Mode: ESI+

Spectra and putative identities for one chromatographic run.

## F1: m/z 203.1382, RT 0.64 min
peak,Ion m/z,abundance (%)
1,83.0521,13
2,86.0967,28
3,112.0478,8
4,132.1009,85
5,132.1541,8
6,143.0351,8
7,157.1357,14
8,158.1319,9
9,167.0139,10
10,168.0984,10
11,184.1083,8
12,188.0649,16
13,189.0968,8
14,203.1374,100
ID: C9H19N2O3+; most likely C9H18N2O3 as [M+H]+. No structure assigned. Likely class: Carboxylic acids and derivatives. (p = 0.97).
Candidates for C9H18N2O3 [M+H]+, with the chance of each: Ala-Leu, CC(C)CC(NC(=O)C(C)N)C(=O)O, p=38%; Ala-Ile, CCC(C)C(NC(=O)C(C)N)C(=O)O, p=25%; something else, p=37%
Peak formulas, by exact mass: 86.0967 C5H12N+; 132.1009 C6H14NO2+; 203.1374 precursor

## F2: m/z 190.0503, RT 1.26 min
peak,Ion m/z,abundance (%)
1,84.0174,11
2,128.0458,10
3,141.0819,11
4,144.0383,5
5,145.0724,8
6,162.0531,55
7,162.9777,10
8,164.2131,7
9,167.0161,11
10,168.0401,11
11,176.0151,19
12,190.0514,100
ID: No confident match or formula.

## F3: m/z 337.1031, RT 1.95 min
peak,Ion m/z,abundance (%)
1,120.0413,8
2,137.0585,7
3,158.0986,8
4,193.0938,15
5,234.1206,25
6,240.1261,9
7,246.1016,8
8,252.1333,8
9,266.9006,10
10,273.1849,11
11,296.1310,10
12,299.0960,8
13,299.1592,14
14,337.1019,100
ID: No confident match or formula.

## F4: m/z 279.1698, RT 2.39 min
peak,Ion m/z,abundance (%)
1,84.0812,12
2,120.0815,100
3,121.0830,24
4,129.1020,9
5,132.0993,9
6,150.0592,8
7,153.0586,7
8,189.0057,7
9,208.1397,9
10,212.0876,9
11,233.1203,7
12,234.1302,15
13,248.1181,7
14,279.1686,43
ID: C15H23N2O3+; most likely C15H22N2O3 as [M+H]+. No structure assigned. Likely class: Carboxylic acids and derivatives. (p = 0.99).
Candidates for C15H22N2O3 [M+H]+, with the chance of each: Phenylalanylisoleucine, CCC(C)C(NC(=O)C(N)Cc1ccccc1)C(=O)O, p=10%; CC(C)(C)C(NC(=O)C(N)Cc1ccccc1)C(=O)O, p=4%; something else, p=86%
Peak formulas, by exact mass: 84.0812 C5H10N+; 120.0815 C8H10N+; 129.1020 C6H13N2O+; 279.1686 precursor

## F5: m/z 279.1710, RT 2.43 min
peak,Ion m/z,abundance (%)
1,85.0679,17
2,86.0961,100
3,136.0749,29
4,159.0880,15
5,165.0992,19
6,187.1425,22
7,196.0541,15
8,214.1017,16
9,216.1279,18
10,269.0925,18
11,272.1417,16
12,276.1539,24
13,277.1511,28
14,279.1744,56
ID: No annotation.

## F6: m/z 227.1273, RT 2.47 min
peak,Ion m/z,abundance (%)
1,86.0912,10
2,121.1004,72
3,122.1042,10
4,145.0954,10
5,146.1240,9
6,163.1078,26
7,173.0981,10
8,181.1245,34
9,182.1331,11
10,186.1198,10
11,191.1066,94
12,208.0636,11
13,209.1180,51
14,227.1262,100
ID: Composition C12H19O4+; not identified further. (p = 0.97).
Peak formulas, by exact mass: 121.1004 C9H13+; 191.1066 C12H15O2+; 209.1180 C12H17O3+; 227.1262 precursor

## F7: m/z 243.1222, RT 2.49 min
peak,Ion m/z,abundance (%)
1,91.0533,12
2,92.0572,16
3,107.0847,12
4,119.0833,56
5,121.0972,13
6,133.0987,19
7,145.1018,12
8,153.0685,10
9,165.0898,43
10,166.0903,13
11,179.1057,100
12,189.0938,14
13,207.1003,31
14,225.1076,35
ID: Composition C12H19O5+; not identified further. Another ion of the same compound would help confirm this. (p = 0.93).
Peak formulas, by exact mass: 91.0533 C7H7+; 107.0847 C8H11+; 145.1018 C11H13+; 165.0898 C10H13O2+; 179.1057 C11H15O2+; 207.1003 C12H15O3+

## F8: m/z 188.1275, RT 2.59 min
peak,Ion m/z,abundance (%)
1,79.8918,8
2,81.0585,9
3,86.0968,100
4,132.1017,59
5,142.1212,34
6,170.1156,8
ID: C9H18NO3+; most likely C9H17NO3 as [M+H]+. No structure assigned. Likely class: Carboxylic acids and derivatives. (p = 0.97).
Candidates for C9H17NO3 [M+H]+, with the chance of each: 4-methyl-2-(propanoylamino)pentanoic acid, CCC(=O)NC(CC(C)C)C(=O)O, p=21%; something else, p=79%
Peak formulas, by exact mass: 86.0968 C5H12N+; 132.1017 C6H14NO2+

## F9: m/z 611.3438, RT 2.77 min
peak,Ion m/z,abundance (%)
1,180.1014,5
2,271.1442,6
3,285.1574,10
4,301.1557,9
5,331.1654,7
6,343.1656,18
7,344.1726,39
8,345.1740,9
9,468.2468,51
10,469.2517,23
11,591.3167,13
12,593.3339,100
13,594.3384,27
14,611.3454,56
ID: C33H47N4O7+; most likely C33H46N4O7 as [M+H]+. No structure assigned. Likely class: Tetrapyrroles and derivatives. (p = 0.95).
Candidates for C33H46N4O7 [M+H]+, with the chance of each: CCC1C(C=C2NC(Cc3[nH]c(CC4NC(=O)C(C(C)O)=C4C)c(C)c3CCC(=O)O)=C(CCC(=O)O)C2C)NC(=O)C1C, p=6%; CC=C1C(O)NC(Cc2[nH]c(C=c3[nH]c(=C(O)C4NC(=O)C(C)C4CC)c(C)c3CCC(=O)O)c(CCC(=O)O)c2C)C1C, p=6%; something else, p=88%
Peak formulas, by exact mass: 180.1014 C10H14NO2+; 271.1442 C16H19N2O2+; 301.1557 C17H21N2O3+; 331.1654 C18H23N2O4+; 343.1656 C19H23N2O4+; 344.1726 C19H24N2O4+•; 468.2468 C26H34N3O5+; 593.3339 C33H45N4O6+; 611.3454 precursor

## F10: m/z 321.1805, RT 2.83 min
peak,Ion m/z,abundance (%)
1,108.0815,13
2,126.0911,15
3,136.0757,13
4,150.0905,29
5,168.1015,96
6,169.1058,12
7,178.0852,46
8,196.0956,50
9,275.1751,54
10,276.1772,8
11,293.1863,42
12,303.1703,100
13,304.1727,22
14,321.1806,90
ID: Composition C17H25N2O4+; not identified further. (p = 1.00).
Peak formulas, by exact mass: 108.0815 C7H10N+; 126.0911 C7H12NO+; 136.0757 C8H10NO+; 150.0905 C9H12NO+; 168.1015 C9H14NO2+; 178.0852 C10H12NO2+; 196.0956 C10H14NO3+; 275.1751 C16H23N2O2+; 293.1863 C16H25N2O3+; 303.1703 C17H23N2O3+; 321.1806 precursor

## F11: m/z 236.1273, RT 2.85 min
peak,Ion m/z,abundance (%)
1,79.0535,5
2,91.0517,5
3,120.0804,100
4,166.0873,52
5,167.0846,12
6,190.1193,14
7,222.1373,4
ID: Putatively Phe-C4:0 (C13H17NO3, [M+H]+): C(=O)(O)C(Cc1ccccc1)NC(=O)CCC.
Peak formulas, by exact mass: 120.0804 C8H10N+ phenylalanine immonium

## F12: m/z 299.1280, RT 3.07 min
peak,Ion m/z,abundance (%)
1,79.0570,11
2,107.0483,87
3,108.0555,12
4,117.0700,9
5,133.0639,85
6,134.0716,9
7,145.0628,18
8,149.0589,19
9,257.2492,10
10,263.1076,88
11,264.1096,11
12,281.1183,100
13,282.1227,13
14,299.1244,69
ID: Level 3: C18H18O4 | [M+H]+ | Enterolactone or isomer | O=C1OCC(Cc2cccc(O)c2)C1Cc1cccc(O)c1. Compound class: Lignans, neolignans and related compounds > Furanoid lignans.
Peak formulas, by exact mass: 107.0483 C7H7O+; 133.0639 C9H9O+; 149.0589 C9H9O2+; 263.1076 C18H15O2+; 281.1183 C18H17O3+; 299.1244 precursor

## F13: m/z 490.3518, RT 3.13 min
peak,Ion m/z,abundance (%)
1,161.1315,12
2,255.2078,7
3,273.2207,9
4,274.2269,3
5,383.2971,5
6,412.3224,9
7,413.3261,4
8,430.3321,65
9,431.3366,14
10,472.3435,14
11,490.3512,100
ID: C29H48NO5+; most likely C29H47NO5 as [M+H]+. No structure assigned. Likely class: Steroids and steroid derivatives. (p = 0.92).
Candidates for C29H47NO5 [M+H]+, with the chance of each: CC(=O)OC1CC(CO)CNC12OC1CC3C4CCC5CC(O)CCC5(C)C4CCC3(C)C1C2C (in silico), p=15%; CC(=O)OC1CCC2(C)C(CCC3C2CCC2(C)C3CC3OC4(NCC(CO)CC4O)C(C)C32)C1 (in silico), p=3%; something else, p=82%
Peak formulas, by exact mass: 161.1315 C12H17+; 273.2207 C19H29O+; 412.3224 C27H42NO2+; 430.3321 C27H44NO3+; 472.3435 C29H46NO4+; 490.3512 precursor

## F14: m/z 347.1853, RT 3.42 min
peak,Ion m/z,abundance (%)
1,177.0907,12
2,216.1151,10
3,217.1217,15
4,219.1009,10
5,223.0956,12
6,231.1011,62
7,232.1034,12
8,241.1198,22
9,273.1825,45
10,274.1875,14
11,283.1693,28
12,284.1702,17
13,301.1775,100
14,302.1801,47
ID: Composition C20H27O5+; not identified further. (p = 1.00).
Peak formulas, by exact mass: 177.0907 C11H13O2+; 216.1151 C14H16O2+•; 217.1217 C14H17O2+; 219.1009 C13H15O3+; 223.0956 C12H15O4+; 231.1011 C14H15O3+; 283.1693 C19H23O2+; 301.1775 C19H25O3+

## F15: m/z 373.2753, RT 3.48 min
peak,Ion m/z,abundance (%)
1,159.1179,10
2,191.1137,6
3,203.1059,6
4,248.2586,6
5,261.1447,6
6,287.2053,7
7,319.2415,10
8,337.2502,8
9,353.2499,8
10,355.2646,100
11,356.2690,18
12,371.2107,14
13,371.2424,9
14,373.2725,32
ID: Composition C24H37O3+; not identified further. (p = 0.94).
Peak formulas, by exact mass: 203.1059 C13H15O2+; 319.2415 C24H31+; 337.2502 C24H33O+; 355.2646 C24H35O2+; 373.2725 precursor

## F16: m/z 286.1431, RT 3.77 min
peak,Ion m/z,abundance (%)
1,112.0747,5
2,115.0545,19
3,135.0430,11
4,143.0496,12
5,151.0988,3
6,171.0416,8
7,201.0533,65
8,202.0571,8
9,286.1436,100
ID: Composition C17H20NO3+; not identified further. Likely class: Benzodioxoles. (p = 1.00).
Peak formulas, by exact mass: 112.0747 C6H10NO+; 115.0545 C9H7+; 135.0430 C8H7O2+; 143.0496 C10H7O+; 201.0533 C12H9O3+; 286.1436 precursor

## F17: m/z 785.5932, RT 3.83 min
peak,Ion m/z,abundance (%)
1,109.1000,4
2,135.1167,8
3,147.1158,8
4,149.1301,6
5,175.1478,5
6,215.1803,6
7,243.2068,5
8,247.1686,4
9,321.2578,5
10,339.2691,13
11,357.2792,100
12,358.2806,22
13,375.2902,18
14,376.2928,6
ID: Composition C48H81O8+; not identified further. Likely class: Steroids and steroid derivatives. (p = 1.00).
Candidates for C24H40O4 [2M+H]+, with the chance of each: ChenoDeoxyCholic acid, CC(CCC(=O)O)C1CCC2C3C(O)CC4CC(O)CCC4(C)C3CCC12C, p=30%; Hyodeoxycholic acid, CC(CCC(=O)O)C1CCC2C3CC(O)C4CC(O)CCC4(C)C3CCC12C, p=6%; something else, p=64%
Peak formulas, by exact mass: 109.1000 C8H13+; 135.1167 C10H15+; 147.1158 C11H15+; 175.1478 C13H19+; 215.1803 C16H23+; 247.1686 C16H23O2+; 321.2578 C24H33+; 339.2691 C24H35O+; 357.2792 C24H37O2+; 375.2902 C24H39O3+

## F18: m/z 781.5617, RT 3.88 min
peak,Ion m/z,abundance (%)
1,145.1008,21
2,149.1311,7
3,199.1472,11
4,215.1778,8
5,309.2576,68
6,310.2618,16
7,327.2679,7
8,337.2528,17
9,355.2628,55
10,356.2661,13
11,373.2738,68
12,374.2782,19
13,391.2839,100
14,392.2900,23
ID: Composition C48H77O8+; not identified further. Likely class: Steroids and steroid derivatives. (p = 1.00).
Peak formulas, by exact mass: 145.1008 C11H13+; 199.1472 C15H19+; 215.1778 C16H23+; 309.2576 C23H33+; 327.2679 C23H35O+; 337.2528 C24H33O+; 355.2628 C24H35O2+; 373.2738 C24H37O3+; 391.2839 C24H39O4+

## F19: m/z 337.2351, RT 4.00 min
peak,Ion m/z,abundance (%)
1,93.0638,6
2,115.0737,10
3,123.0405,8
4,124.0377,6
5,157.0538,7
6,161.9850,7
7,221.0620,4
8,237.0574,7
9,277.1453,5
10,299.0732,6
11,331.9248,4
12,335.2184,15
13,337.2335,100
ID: Not annotated.

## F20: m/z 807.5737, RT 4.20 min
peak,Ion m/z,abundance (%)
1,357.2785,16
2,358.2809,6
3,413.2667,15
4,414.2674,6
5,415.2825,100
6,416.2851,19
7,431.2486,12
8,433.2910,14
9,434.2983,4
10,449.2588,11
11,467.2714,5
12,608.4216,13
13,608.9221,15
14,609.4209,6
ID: Composition C48H80NaO8+; not identified further. Likely class: Steroids and steroid derivatives. (p = 1.00)

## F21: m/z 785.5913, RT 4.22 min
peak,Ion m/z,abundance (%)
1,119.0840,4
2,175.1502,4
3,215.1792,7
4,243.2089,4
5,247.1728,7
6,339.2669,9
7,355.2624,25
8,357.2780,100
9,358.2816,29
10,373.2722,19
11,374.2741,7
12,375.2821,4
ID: Composition C48H81O8+; not identified further. Likely class: Steroids and steroid derivatives. (p = 1.00).
Candidates for C24H40O4 [2M+H]+, with the chance of each: Deoxycholic acid, CC(CCC(=O)O)C1CCC2C3CCC4CC(O)CCC4(C)C3CC(O)C12C, p=30%; ChenoDeoxyCholic acid, CC(CCC(=O)O)C1CCC2C3C(O)CC4CC(O)CCC4(C)C3CCC12C, p=13%; Hyodeoxycholic acid, CC(CCC(=O)O)C1CCC2C3CC(O)C4CC(O)CCC4(C)C3CCC12C, p=5%; CC(CCC(=O)O)C1CCC2C3CCC4CC(O)CCC4(C)C3C(O)CC12C, p=4%; 1beta,3alpha-Dihydroxy-5beta-cholan-24-oic Acid, CC(CCC(=O)O)C1CCC2C3CCC4CC(O)CC(O)C4(C)C3CCC12C, p=3%; something else, p=45%
Peak formulas, by exact mass: 215.1792 C16H23+; 243.2089 C18H27+; 339.2669 C24H35O+; 355.2624 C24H35O2+; 357.2780 C24H37O2+; 373.2722 C24H37O3+

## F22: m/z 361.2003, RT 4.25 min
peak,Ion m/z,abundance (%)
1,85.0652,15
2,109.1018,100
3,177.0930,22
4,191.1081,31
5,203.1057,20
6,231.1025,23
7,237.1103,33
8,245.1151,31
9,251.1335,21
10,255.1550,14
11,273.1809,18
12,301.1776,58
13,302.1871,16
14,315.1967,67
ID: Composition C21H29O5+; not identified further. Likely class: Prenol lipids. (p = 0.96).
Candidates for C21H28O5 [M+H]+, with the chance of each: COC(=O)C1(C)CCCC2(C)C3=C(CCC12)C(O)=C(C(C)C)C(=O)C3=O, p=7%; Taiwaniaquinone E, COC(=O)C1C2=C(C(=O)C(O)=C(C(C)C)C2=O)C2(C)CCCC(C)(C)C12, p=5%; something else, p=88%
Peak formulas, by exact mass: 85.0652 C5H9O+; 109.1018 C8H13+; 203.1057 C13H15O2+; 231.1025 C14H15O3+; 237.1103 C13H17O4+; 301.1776 C19H25O3+; 302.1871 C19H26O3+•; 315.1967 C20H27O3+

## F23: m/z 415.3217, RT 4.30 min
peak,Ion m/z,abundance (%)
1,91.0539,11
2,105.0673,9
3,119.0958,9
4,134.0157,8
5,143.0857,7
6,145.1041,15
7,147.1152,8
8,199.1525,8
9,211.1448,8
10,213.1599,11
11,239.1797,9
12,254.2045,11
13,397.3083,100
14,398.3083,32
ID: Composition C27H43O3+; not identified further. Likely class: Steroids and steroid derivatives. (p = 0.99).
Peak formulas, by exact mass: 91.0539 C7H7+; 143.0857 C11H11+; 239.1797 C18H23+; 397.3083 C27H41O2+

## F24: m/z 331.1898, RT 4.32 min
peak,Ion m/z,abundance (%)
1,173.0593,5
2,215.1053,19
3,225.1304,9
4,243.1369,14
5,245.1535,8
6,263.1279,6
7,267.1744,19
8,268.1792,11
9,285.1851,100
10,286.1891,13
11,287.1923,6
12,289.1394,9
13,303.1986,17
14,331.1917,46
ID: Level 3: C20H26O4 | [M+H]+ | carnosol or isomer | CC(C)c1cc2c(c(O)c1O)C13CCCC(C)(C)C1CC2OC3=O. Class: Lipids and lipid-like molecules / Prenol lipids.
Peak formulas, by exact mass: 173.0593 C11H9O2+; 215.1053 C14H15O2+; 243.1369 C16H19O2+; 245.1535 C16H21O2+; 263.1279 C15H19O4+; 267.1744 C19H23O+; 285.1851 C19H25O2+; 331.1917 precursor

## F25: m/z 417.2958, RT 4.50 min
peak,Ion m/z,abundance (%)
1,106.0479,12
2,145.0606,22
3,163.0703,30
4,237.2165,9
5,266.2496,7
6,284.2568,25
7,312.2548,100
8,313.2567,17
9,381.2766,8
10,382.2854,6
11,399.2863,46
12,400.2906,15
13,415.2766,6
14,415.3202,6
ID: C21H41N2O6+; most likely C21H40N2O6 as [M+H]+. No structure assigned. Likely class: Carboxylic acids and derivatives. (p = 0.95).
Candidates for C21H40N2O6 [M+H]+, with the chance of each: CCCCCCCCCCCCCC(O)CC(=O)NCC(=O)NC(CO)C(=O)O (in silico), p=20%; CC(C)CCCCCCCCCCC(O)CC(=O)NCC(=O)NC(CO)C(=O)O (in silico), p=4%; something else, p=76%
Peak formulas, by exact mass: 145.0606 C5H9N2O3+; 163.0703 C5H11N2O4+; 284.2568 C17H34NO2+; 312.2548 C18H34NO3+; 381.2766 C21H37N2O4+; 399.2863 C21H39N2O5+

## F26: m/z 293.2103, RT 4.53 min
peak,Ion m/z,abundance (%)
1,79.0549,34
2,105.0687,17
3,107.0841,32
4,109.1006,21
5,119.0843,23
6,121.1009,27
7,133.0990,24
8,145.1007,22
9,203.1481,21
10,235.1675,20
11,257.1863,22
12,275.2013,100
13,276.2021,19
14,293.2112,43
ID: Composition C18H29O3+; not identified further. (p = 0.98).
Peak formulas, by exact mass: 79.0549 C6H7+; 105.0687 C8H9+; 109.1006 C8H13+; 121.1009 C9H13+; 145.1007 C11H13+; 235.1675 C15H23O2+; 275.2013 C18H27O2+; 293.2112 precursor

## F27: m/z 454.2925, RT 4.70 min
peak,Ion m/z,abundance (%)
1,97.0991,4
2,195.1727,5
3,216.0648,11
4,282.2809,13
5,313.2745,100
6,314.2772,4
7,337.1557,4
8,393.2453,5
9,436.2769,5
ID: Level 3: LPE 16:0 | C21H44NO7P | [M+H]+. Branching and the place of the chain on the backbone are not determined.
Peak formulas, by exact mass: 313.2745 C19H37O3+

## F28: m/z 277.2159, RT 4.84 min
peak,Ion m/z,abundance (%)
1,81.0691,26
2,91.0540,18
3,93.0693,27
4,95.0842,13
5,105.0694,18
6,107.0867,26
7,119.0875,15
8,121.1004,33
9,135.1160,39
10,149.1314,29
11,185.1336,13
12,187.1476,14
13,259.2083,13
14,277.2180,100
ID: Composition C18H29O2+; not identified further. Likely class: Fatty Acyls. (p = 1.00).
Peak formulas, by exact mass: 81.0691 C6H9+; 91.0540 C7H7+; 93.0693 C7H9+; 105.0694 C8H9+; 121.1004 C9H13+; 135.1160 C10H15+; 149.1314 C11H17+; 187.1476 C14H19+; 277.2180 precursor

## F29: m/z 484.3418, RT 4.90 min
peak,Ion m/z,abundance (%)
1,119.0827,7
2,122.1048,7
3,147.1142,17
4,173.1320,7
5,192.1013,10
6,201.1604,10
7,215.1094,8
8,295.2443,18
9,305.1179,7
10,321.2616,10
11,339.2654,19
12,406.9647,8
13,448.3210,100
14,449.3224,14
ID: Composition C30H46NO4+; not identified further. Likely class: Steroids and steroid derivatives. (p = 0.92).
Candidates for C30H45NO4 [M+H]+, with the chance of each: CC(CCC(=O)Nc1ccccc1)C1CCC2C3C(O)CC4CC(O)CCC4(C)C3CC(O)C12C, p=23%; something else, p=77%
Peak formulas, by exact mass: 173.1320 C13H17+; 192.1013 C11H14NO2+; 448.3210 C30H42NO2+

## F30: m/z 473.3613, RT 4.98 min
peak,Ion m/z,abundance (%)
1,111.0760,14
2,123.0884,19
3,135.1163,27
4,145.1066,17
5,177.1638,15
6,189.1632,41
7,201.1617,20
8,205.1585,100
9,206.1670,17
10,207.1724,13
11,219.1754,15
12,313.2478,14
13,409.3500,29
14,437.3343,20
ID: Composition C30H49O4+; not identified further. (p = 0.97).
Candidates for C30H48O4 [M+H]+, with the chance of each: Echinocystic acid, CC1(C)CCC2(C(=O)O)C(O)CC3(C)C(=CCC4C5(C)CCC(O)C(C)(C)C5CCC43C)C2C1, p=9%; Pomolic acid, CC1CCC2(C(=O)O)CCC3(C)C(=CCC4C5(C)CCC(O)C(C)(C)C5CCC43C)C2C1(C)O, p=5%; Corosolic acid, CC1CCC2(C(=O)O)CCC3(C)C(=CCC4C5(C)CC(O)C(O)C(C)(C)C5CCC43C)C2C1C, p=4%; something else, p=82%
Peak formulas, by exact mass: 135.1163 C10H15+; 177.1638 C13H21+; 189.1632 C14H21+; 205.1585 C14H21O+; 206.1670 C14H22O+•; 219.1754 C15H23O+

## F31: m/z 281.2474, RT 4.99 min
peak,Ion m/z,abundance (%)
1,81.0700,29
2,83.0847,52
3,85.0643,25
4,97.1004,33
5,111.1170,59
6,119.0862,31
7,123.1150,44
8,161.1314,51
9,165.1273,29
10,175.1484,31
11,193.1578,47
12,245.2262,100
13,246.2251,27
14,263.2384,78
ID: Composition C18H33O2+; not identified further. Likely class: Fatty Acyls. (p = 1.00).
Peak formulas, by exact mass: 81.0700 C6H9+; 83.0847 C6H11+; 85.0643 C5H9O+; 97.1004 C7H13+; 111.1170 C8H15+; 119.0862 C9H11+; 165.1273 C11H17O+; 193.1578 C13H21O+; 245.2262 C18H29+; 263.2384 C18H31O+

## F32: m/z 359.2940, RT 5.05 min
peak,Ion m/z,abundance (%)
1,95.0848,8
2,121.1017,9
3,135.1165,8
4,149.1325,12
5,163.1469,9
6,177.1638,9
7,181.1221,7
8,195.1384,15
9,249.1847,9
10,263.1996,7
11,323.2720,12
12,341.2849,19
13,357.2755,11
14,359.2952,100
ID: Composition C24H39O2+; not identified further. Likely class: Steroids and steroid derivatives. (p = 1.00).
Peak formulas, by exact mass: 95.0848 C7H11+; 121.1017 C9H13+; 135.1165 C10H15+; 149.1325 C11H17+; 163.1469 C12H19+; 177.1638 C13H21+; 181.1221 C11H17O2+; 195.1384 C12H19O2+; 249.1847 C16H25O2+; 263.1996 C17H27O2+; 323.2720 C24H35+; 341.2849 C24H37O+; 359.2952 precursor

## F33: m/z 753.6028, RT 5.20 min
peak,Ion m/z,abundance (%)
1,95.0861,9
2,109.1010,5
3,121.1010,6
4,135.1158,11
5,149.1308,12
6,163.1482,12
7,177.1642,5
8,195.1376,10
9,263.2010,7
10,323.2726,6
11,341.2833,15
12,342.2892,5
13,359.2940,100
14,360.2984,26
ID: Composition C48H81O6+; not identified further. Likely class: Steroids and steroid derivatives. (p = 1.00).
Peak formulas, by exact mass: 95.0861 C7H11+; 109.1010 C8H13+; 121.1010 C9H13+; 135.1158 C10H15+; 163.1482 C12H19+; 177.1642 C13H21+; 195.1376 C12H19O2+; 263.2010 C17H27O2+; 323.2726 C24H35+; 341.2833 C24H37O+; 359.2940 C24H39O2+
